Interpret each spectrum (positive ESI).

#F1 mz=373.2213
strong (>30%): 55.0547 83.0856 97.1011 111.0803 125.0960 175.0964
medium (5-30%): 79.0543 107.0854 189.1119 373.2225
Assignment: Ion formula probably C19H33O7+. tR 4.1 min.
Fragment ions: 55.0547 = C4H7+ | 79.0543 = C6H7+ | 83.0856 = C6H11+ | 97.1011 = C7H13+ | 107.0854 = C8H11+ | 111.0803 = C7H11O+ | 125.0960 = C8H13O+ | 175.0964 = C8H15O4+ | 189.1119 = C9H17O4+ | 373.2225 = C19H33O7+ precursor

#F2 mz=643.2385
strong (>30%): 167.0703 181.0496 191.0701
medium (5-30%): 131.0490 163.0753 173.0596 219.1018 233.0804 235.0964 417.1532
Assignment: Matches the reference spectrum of HDPP-syringaresinol. Formula C33H38O13, ion [M+H]+, structure COc1cc(C(=O)C(CO)Oc2c(OC)cc(C3OCC4C(c5cc(OC)c(O)c(OC)c5)OCC34)cc2OC)cc(OC)c1O. tR 4.2 min.
Fragment ions: 131.0490 = C9H7O+ | 163.0753 = C10H11O2+ | 167.0703 = C9H11O3+ | 173.0596 = C11H9O2+ | 181.0496 = C9H9O4+ | 191.0701 = C11H11O3+ | 219.1018 = C13H15O3+ | 233.0804 = C13H13O4+ | 235.0964 = C13H15O4+ | 417.1532 = C22H25O8+

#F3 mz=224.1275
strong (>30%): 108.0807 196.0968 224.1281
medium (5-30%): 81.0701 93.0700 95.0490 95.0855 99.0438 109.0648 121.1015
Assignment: Composition C12H18NO3+; not identified further. tR 4.3 min.
Fragment ions: 81.0701 = C6H9+ | 93.0700 = C7H9+ | 95.0490 = C6H7O+ | 95.0855 = C7H11+ | 99.0438 = C5H7O2+ | 108.0807 = C7H10N+ | 109.0648 = C7H9O+ | 121.1015 = C9H13+ | 196.0968 = C10H14NO3+ loss of C2H4 | 224.1281 = C12H18NO3+ precursor

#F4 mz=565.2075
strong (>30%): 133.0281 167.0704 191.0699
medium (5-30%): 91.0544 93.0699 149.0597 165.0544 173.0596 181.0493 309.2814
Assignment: Composition C31H33O10+; not identified further. tR 4.3 min.
Fragment ions: 91.0544 = C7H7+ | 93.0699 = C7H9+ | 133.0281 = C8H5O2+ | 149.0597 = C9H9O2+ | 165.0544 = C9H9O3+ | 167.0704 = C9H11O3+ | 173.0596 = C11H9O2+ | 181.0493 = C9H9O4+ | 191.0699 = C11H11O3+

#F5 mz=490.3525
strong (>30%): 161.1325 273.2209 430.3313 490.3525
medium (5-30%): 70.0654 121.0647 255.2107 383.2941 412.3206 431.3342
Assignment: Composition C29H48NO5+; not identified further. Class: Steroids and steroid derivatives. tR 4.3 min.
Fragment ions: 70.0654 = C4H8N+ | 121.0647 = C8H9O+ | 161.1325 = C12H17+ | 255.2107 = C19H27+ | 273.2209 = C19H29O+ | 383.2941 = C26H39O2+ | 412.3206 = C27H42NO2+ loss of C2H6O3 | 430.3313 = C27H44NO3+ loss of C2H4O2 | 490.3525 = C29H48NO5+ precursor

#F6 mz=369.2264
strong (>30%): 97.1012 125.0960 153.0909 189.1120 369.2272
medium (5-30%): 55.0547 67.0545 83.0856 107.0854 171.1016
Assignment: Composition C20H33O6+; not identified further. tR 4.4 min.
Fragment ions: 55.0547 = C4H7+ | 67.0545 = C5H7+ | 83.0856 = C6H11+ | 97.1012 = C7H13+ | 107.0854 = C8H11+ | 125.0960 = C8H13O+ | 153.0909 = C9H13O2+ | 171.1016 = C9H15O3+ | 189.1120 = C9H17O4+ | 369.2272 = C20H33O6+ precursor

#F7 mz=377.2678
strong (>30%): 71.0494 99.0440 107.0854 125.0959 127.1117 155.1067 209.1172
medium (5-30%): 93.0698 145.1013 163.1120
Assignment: Ion formula probably C23H37O4+. This ion alone may not settle the call. tR 4.4 min.
Fragment ions: 71.0494 = C4H7O+ | 93.0698 = C7H9+ | 99.0440 = C5H7O2+ | 107.0854 = C8H11+ | 125.0959 = C8H13O+ | 127.1117 = C8H15O+ | 145.1013 = C11H13+ | 155.1067 = C9H15O2+ | 163.1120 = C11H15O+ | 209.1172 = C12H17O3+

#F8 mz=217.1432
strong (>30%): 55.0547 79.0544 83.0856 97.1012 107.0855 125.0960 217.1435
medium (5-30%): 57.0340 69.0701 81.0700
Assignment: Composition C11H21O4+; not identified further. tR 4.4 min.
Fragment ions: 55.0547 = C4H7+ | 57.0340 = C3H5O+ | 69.0701 = C5H9+ | 79.0544 = C6H7+ | 81.0700 = C6H9+ | 83.0856 = C6H11+ | 97.1012 = C7H13+ | 107.0855 = C8H11+ | 125.0960 = C8H13O+ loss of C3H8O3 | 217.1435 = C11H21O4+ precursor

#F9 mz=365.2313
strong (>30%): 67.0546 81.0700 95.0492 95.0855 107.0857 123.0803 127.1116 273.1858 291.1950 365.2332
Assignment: Ion formula probably C21H33O5+. tR 4.4 min.
Fragment ions: 67.0546 = C5H7+ | 81.0700 = C6H9+ | 95.0492 = C6H7O+ | 95.0855 = C7H11+ | 107.0857 = C8H11+ | 123.0803 = C8H11O+ | 127.1116 = C8H15O+ | 273.1858 = C18H25O2+ loss of C3H8O3 | 291.1950 = C18H27O3+ loss of C3H6O2 | 365.2332 = C21H33O5+ precursor

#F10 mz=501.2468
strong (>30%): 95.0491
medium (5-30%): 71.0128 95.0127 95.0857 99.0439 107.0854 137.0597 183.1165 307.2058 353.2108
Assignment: Ion formula probably C28H37O8+. tR 4.4 min.
Fragment ions: 71.0128 = C3H3O2+ | 95.0127 = C5H3O2+ | 95.0491 = C6H7O+ | 95.0857 = C7H11+ | 99.0439 = C5H7O2+ | 107.0854 = C8H11+ | 137.0597 = C8H9O2+ | 183.1165 = C14H15+ | 307.2058 = C22H27O+ | 353.2108 = C23H29O3+

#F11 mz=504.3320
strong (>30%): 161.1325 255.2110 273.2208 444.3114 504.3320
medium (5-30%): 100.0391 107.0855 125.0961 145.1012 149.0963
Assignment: Ion C29H46NO6+, likely [M+H]+ of C29H45NO6; structure open. Class: Steroids and steroid derivatives. tR 4.4 min.
Fragment ions: 100.0391 = C4H6NO2+ | 107.0855 = C8H11+ | 125.0961 = C8H13O+ | 145.1012 = C11H13+ | 149.0963 = C10H13O+ | 161.1325 = C12H17+ | 255.2110 = C19H27+ | 273.2208 = C19H29O+ | 444.3114 = C27H42NO4+ loss of C2H4O2 | 504.3320 = C29H46NO6+ precursor

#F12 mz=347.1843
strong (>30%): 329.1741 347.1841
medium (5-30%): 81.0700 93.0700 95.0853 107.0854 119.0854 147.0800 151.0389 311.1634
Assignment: Composition C20H27O5+; not identified further. tR 4.5 min.
Fragment ions: 81.0700 = C6H9+ | 93.0700 = C7H9+ | 95.0853 = C7H11+ | 107.0854 = C8H11+ | 119.0854 = C9H11+ | 147.0800 = C10H11O+ | 151.0389 = C8H7O3+ | 311.1634 = C20H23O3+ loss of 2 H2O | 329.1741 = C20H25O4+ loss of H2O | 347.1841 = C20H27O5+ precursor

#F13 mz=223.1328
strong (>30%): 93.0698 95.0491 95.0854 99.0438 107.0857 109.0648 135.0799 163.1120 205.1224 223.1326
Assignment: Composition C13H19O3+; not identified further. tR 4.5 min.
Fragment ions: 93.0698 = C7H9+ | 95.0491 = C6H7O+ | 95.0854 = C7H11+ | 99.0438 = C5H7O2+ | 107.0857 = C8H11+ | 109.0648 = C7H9O+ | 135.0799 = C9H11O+ loss of C4H8O2 | 163.1120 = C11H15O+ loss of C2H4O2 | 205.1224 = C13H17O2+ loss of H2O | 223.1326 = C13H19O3+ precursor

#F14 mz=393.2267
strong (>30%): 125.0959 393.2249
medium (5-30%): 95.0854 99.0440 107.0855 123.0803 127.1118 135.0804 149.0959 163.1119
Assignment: Composition C22H33O6+; not identified further. tR 4.5 min.
Fragment ions: 95.0854 = C7H11+ | 99.0440 = C5H7O2+ | 107.0855 = C8H11+ | 123.0803 = C8H11O+ | 125.0959 = C8H13O+ | 127.1118 = C8H15O+ | 135.0804 = C9H11O+ | 149.0959 = C10H13O+ | 163.1119 = C11H15O+ | 393.2249 = C22H33O6+ precursor

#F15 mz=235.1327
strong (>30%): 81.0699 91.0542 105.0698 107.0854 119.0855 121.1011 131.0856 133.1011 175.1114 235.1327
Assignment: Composition C14H19O3+; not identified further. tR 4.5 min.
Fragment ions: 81.0699 = C6H9+ | 91.0542 = C7H7+ | 105.0698 = C8H9+ | 107.0854 = C8H11+ | 119.0855 = C9H11+ | 121.1011 = C9H13+ | 131.0856 = C10H11+ | 133.1011 = C10H13+ | 175.1114 = C12H15O+ loss of C2H4O2 | 235.1327 = C14H19O3+ precursor

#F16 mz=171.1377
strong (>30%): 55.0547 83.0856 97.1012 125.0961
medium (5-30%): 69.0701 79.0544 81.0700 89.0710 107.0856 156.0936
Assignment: Composition C10H19O2+; not identified further. tR 4.6 min.
Fragment ions: 55.0547 = C4H7+ | 69.0701 = C5H9+ | 79.0544 = C6H7+ loss of C4H12O2 | 81.0700 = C6H9+ loss of C4H10O2 | 83.0856 = C6H11+ loss of C4H8O2 | 97.1012 = C7H13+ loss of C3H6O2 | 107.0856 = C8H11+ loss of C2H8O2 | 125.0961 = C8H13O+ loss of C2H6O

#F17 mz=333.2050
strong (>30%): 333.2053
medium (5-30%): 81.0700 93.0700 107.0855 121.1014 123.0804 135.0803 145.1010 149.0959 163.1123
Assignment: Composition C20H29O4+; not identified further. tR 4.6 min.
Fragment ions: 81.0700 = C6H9+ | 93.0700 = C7H9+ | 107.0855 = C8H11+ | 121.1014 = C9H13+ | 123.0804 = C8H11O+ | 135.0803 = C9H11O+ | 145.1010 = C11H13+ | 149.0959 = C10H13O+ | 163.1123 = C11H15O+ | 333.2053 = C20H29O4+ precursor

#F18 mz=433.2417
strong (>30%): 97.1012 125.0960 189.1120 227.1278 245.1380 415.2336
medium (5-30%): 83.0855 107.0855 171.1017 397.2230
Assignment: Ion formula probably C21H37O9+. tR 4.6 min.
Fragment ions: 83.0855 = C6H11+ | 97.1012 = C7H13+ | 107.0855 = C8H11+ | 125.0960 = C8H13O+ | 171.1017 = C9H15O3+ | 189.1120 = C9H17O4+ | 227.1278 = C12H19O4+ | 245.1380 = C12H21O5+ | 397.2230 = C21H33O7+ loss of 2 H2O | 415.2336 = C21H35O8+ loss of H2O

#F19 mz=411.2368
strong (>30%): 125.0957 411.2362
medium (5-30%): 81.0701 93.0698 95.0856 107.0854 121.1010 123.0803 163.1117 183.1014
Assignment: Ion formula probably C22H35O7+. This ion alone may not settle the call. tR 4.7 min.
Fragment ions: 81.0701 = C6H9+ | 93.0698 = C7H9+ | 95.0856 = C7H11+ | 107.0854 = C8H11+ | 121.1010 = C9H13+ | 123.0803 = C8H11O+ | 125.0957 = C8H13O+ | 163.1117 = C11H15O+ | 183.1014 = C10H15O3+ | 411.2362 = C22H35O7+ precursor

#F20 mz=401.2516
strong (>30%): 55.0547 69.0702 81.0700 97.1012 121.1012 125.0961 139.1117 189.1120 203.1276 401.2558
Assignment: Ion C21H37O7+, likely [M+H]+ of C21H36O7; structure open. tR 4.7 min.
Fragment ions: 55.0547 = C4H7+ | 69.0702 = C5H9+ | 81.0700 = C6H9+ | 97.1012 = C7H13+ | 121.1012 = C9H13+ | 125.0961 = C8H13O+ | 139.1117 = C9H15O+ | 189.1120 = C9H17O4+ | 203.1276 = C10H19O4+ | 401.2558 = C21H37O7+ precursor
Chance of each structure for C21H36O7 [M+H]+: Bonactin, CCC(O)CC1CCC(C(C)C(=O)OC(C)CC2CCC(C(C)C(=O)O)O2)O1 10% | something else 90%

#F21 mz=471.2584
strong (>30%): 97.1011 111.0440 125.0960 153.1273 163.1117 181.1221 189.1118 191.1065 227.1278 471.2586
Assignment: Ion formula probably C24H39O9+. tR 4.7 min.
Fragment ions: 97.1011 = C7H13+ | 111.0440 = C6H7O2+ | 125.0960 = C8H13O+ | 153.1273 = C10H17O+ | 163.1117 = C11H15O+ | 181.1221 = C11H17O2+ | 189.1118 = C9H17O4+ | 191.1065 = C12H15O2+ | 227.1278 = C12H19O4+ | 471.2586 = C24H39O9+ precursor

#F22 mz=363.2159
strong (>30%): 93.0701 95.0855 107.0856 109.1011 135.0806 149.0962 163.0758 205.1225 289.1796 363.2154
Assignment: Composition C21H31O5+; not identified further. tR 4.7 min.
Fragment ions: 93.0701 = C7H9+ | 95.0855 = C7H11+ | 107.0856 = C8H11+ | 109.1011 = C8H13+ | 135.0806 = C9H11O+ | 149.0962 = C10H13O+ | 163.0758 = C10H11O2+ | 205.1225 = C13H17O2+ | 289.1796 = C18H25O3+ loss of C3H6O2 | 363.2154 = C21H31O5+ precursor

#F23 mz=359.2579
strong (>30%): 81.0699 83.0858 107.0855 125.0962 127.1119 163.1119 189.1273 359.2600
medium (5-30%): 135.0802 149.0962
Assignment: Ion formula probably C23H35O3+. tR 4.8 min.
Fragment ions: 81.0699 = C6H9+ | 83.0858 = C6H11+ | 107.0855 = C8H11+ | 125.0962 = C8H13O+ | 127.1119 = C8H15O+ | 135.0802 = C9H11O+ | 149.0962 = C10H13O+ | 163.1119 = C11H15O+ | 189.1273 = C13H17O+ | 359.2600 = C23H35O3+ precursor

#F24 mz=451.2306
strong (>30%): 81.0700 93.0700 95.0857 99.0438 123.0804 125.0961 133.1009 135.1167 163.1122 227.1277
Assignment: Composition C22H36NaO8+; not identified further. This ion alone may not settle the call. tR 4.8 min.
Fragment ions: 81.0700 = C6H9+ | 93.0700 = C7H9+ | 95.0857 = C7H11+ | 99.0438 = C5H7O2+ | 123.0804 = C8H11O+ | 125.0961 = C8H13O+ | 133.1009 = C10H13+ | 135.1167 = C10H15+ | 163.1122 = C11H15O+ | 227.1277 = C12H19O4+

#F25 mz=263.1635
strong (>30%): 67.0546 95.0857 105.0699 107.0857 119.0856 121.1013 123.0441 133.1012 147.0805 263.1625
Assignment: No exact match. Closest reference: FA 18:3;O2 ([M+H-H2O]+ 293.2111), shifted by -30.0470 (-C2H6). That gives C16H23O3+. The scaffold is a hypothesis. tR 4.8 min.
Fragment ions: 67.0546 = C5H7+ | 95.0857 = C7H11+ | 105.0699 = C8H9+ | 107.0857 = C8H11+ | 119.0856 = C9H11+ | 121.1013 = C9H13+ | 123.0441 = C7H7O2+ | 133.1012 = C10H13+ | 147.0805 = C10H11O+ | 263.1625 = C16H23O3+ precursor

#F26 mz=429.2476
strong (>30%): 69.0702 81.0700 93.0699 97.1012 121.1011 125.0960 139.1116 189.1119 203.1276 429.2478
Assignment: Composition C22H37O8+; not identified further. tR 4.8 min.
Fragment ions: 69.0702 = C5H9+ | 81.0700 = C6H9+ | 93.0699 = C7H9+ | 97.1012 = C7H13+ | 121.1011 = C9H13+ | 125.0960 = C8H13O+ | 139.1116 = C9H15O+ | 189.1119 = C9H17O4+ | 203.1276 = C10H19O4+ | 429.2478 = C22H37O8+ precursor

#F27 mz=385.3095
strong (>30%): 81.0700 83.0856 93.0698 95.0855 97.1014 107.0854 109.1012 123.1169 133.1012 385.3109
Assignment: Composition C26H41O2+; not identified further. Class: Steroids and steroid derivatives. tR 4.8 min.
Fragment ions: 81.0700 = C6H9+ | 83.0856 = C6H11+ | 93.0698 = C7H9+ | 95.0855 = C7H11+ | 97.1014 = C7H13+ | 107.0854 = C8H11+ | 109.1012 = C8H13+ | 123.1169 = C9H15+ | 133.1012 = C10H13+ | 385.3109 = C26H41O2+ precursor

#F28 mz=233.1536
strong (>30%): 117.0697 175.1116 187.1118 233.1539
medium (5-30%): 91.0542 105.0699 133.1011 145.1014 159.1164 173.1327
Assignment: Composition C15H21O2+; not identified further. tR 4.8 min.
Fragment ions: 91.0542 = C7H7+ | 105.0699 = C8H9+ | 117.0697 = C9H9+ | 133.1011 = C10H13+ | 145.1014 = C11H13+ loss of C4H8O2 | 159.1164 = C12H15+ loss of C3H6O2 | 173.1327 = C13H17+ loss of C2H4O2 | 175.1116 = C12H15O+ loss of C3H6O | 187.1118 = C13H15O+ loss of C2H6O | 233.1539 = C15H21O2+ precursor

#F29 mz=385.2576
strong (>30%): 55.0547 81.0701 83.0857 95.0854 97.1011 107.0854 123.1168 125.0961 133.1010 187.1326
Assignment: Ion formula probably C21H37O6+. tR 4.8 min.
Fragment ions: 55.0547 = C4H7+ | 81.0701 = C6H9+ | 83.0857 = C6H11+ | 95.0854 = C7H11+ | 97.1011 = C7H13+ | 107.0854 = C8H11+ | 123.1168 = C9H15+ | 125.0961 = C8H13O+ | 133.1010 = C10H13+ | 187.1326 = C10H19O3+

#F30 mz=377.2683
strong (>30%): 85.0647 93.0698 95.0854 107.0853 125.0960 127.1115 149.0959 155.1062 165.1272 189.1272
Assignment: Precursor ion composition C23H37O4+; no structure assigned. tR 4.9 min.
Fragment ions: 85.0647 = C5H9O+ | 93.0698 = C7H9+ | 95.0854 = C7H11+ | 107.0853 = C8H11+ | 125.0960 = C8H13O+ | 127.1115 = C8H15O+ | 149.0959 = C10H13O+ | 155.1062 = C9H15O2+ | 165.1272 = C11H17O+ | 189.1272 = C13H17O+

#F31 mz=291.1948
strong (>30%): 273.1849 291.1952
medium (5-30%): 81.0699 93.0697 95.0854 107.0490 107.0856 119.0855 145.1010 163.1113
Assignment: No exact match. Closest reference: FA 18:4;O ([M+H-H2O]+ 275.2006), shifted by +15.9949 (+O). That gives C18H27O3+. Reads as an extra oxygen (hydroxylated or oxidized form). The scaffold is a hypothesis. tR 4.9 min.
Fragment ions: 81.0699 = C6H9+ | 93.0697 = C7H9+ | 95.0854 = C7H11+ | 107.0490 = C7H7O+ | 107.0856 = C8H11+ | 119.0855 = C9H11+ | 145.1010 = C11H13+ | 163.1113 = C11H15O+ | 273.1849 = C18H25O2+ loss of H2O | 291.1952 = C18H27O3+ precursor

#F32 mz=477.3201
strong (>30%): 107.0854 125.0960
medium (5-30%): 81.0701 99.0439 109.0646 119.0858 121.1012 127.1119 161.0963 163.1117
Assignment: Composition C28H45O6+; not identified further. tR 4.9 min.
Fragment ions: 81.0701 = C6H9+ | 99.0439 = C5H7O2+ | 107.0854 = C8H11+ | 109.0646 = C7H9O+ | 119.0858 = C9H11+ | 121.1012 = C9H13+ | 125.0960 = C8H13O+ | 127.1119 = C8H15O+ | 161.0963 = C11H13O+ | 163.1117 = C11H15O+

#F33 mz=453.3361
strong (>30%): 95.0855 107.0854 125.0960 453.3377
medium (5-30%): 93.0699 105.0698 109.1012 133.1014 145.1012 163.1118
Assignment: Composition C30H45O3+; not identified further. tR 4.9 min.
Fragment ions: 93.0699 = C7H9+ | 95.0855 = C7H11+ | 105.0698 = C8H9+ | 107.0854 = C8H11+ | 109.1012 = C8H13+ | 125.0960 = C8H13O+ | 133.1014 = C10H13+ | 145.1012 = C11H13+ | 163.1118 = C11H15O+ | 453.3377 = C30H45O3+ precursor

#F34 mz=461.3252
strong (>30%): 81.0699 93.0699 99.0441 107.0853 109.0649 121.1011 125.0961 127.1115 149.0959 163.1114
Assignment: Composition C28H45O5+; not identified further. tR 4.9 min.
Fragment ions: 81.0699 = C6H9+ | 93.0699 = C7H9+ | 99.0441 = C5H7O2+ | 107.0853 = C8H11+ | 109.0649 = C7H9O+ | 121.1011 = C9H13+ | 125.0961 = C8H13O+ | 127.1115 = C8H15O+ | 149.0959 = C10H13O+ | 163.1114 = C11H15O+

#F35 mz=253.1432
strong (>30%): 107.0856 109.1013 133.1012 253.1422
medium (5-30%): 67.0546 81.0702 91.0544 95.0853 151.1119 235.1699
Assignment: Composition C14H21O4+; not identified further. tR 5.0 min.
Fragment ions: 67.0546 = C5H7+ | 81.0702 = C6H9+ | 91.0544 = C7H7+ | 95.0853 = C7H11+ | 107.0856 = C8H11+ | 109.1013 = C8H13+ | 133.1012 = C10H13+ | 151.1119 = C10H15O+ | 253.1422 = C14H21O4+ precursor

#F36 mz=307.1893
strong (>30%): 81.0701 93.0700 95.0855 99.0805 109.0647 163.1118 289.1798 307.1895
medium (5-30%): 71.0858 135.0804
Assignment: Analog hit: FA 18:3;O2 | [M+H-H2O]+ | delta +13.9793 | +O -H2. Ion formula C18H27O4+. The link is tentative. tR 5.0 min.
Fragment ions: 71.0858 = C5H11+ | 81.0701 = C6H9+ | 93.0700 = C7H9+ | 95.0855 = C7H11+ | 99.0805 = C6H11O+ | 109.0647 = C7H9O+ | 135.0804 = C9H11O+ | 163.1118 = C11H15O+ | 289.1798 = C18H25O3+ loss of H2O | 307.1895 = C18H27O4+ precursor

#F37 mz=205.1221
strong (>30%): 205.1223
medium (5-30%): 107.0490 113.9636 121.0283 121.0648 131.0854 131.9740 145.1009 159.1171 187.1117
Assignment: Composition C13H17O2+; not identified further. tR 5.0 min.
Fragment ions: 107.0490 = C7H7O+ loss of C6H10O | 121.0283 = C7H5O2+ loss of C6H12 | 121.0648 = C8H9O+ loss of C5H8O | 131.0854 = C10H11+ loss of C3H6O2 | 145.1009 = C11H13+ loss of C2H4O2 | 159.1171 = C12H15+ loss of CH2O2 | 187.1117 = C13H15O+ loss of H2O | 205.1223 = C13H17O2+ precursor

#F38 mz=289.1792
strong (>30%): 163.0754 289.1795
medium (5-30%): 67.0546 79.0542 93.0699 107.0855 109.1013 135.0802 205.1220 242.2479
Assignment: Composition C18H25O3+; not identified further. tR 5.0 min.
Fragment ions: 67.0546 = C5H7+ | 79.0542 = C6H7+ | 93.0699 = C7H9+ | 107.0855 = C8H11+ | 109.1013 = C8H13+ | 135.0802 = C9H11O+ | 163.0754 = C10H11O2+ | 205.1220 = C13H17O2+ loss of C5H8O | 289.1795 = C18H25O3+ precursor

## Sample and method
Sample origin: Homo sapiens
Instrument: Q Exactive
Study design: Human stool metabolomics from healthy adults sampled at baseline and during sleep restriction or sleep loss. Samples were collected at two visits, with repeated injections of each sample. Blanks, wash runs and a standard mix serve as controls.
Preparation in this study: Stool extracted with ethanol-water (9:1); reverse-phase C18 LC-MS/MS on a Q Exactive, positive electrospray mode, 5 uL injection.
Time: visit 2
Extract: ethanol-water (9:1)
Treatment: sleep restriction/sleep loss
Material: stool
Method: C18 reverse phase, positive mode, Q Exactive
Study: ONR Primary - Stool
Tags: metabolomics, GNPS, Humans, Sleep
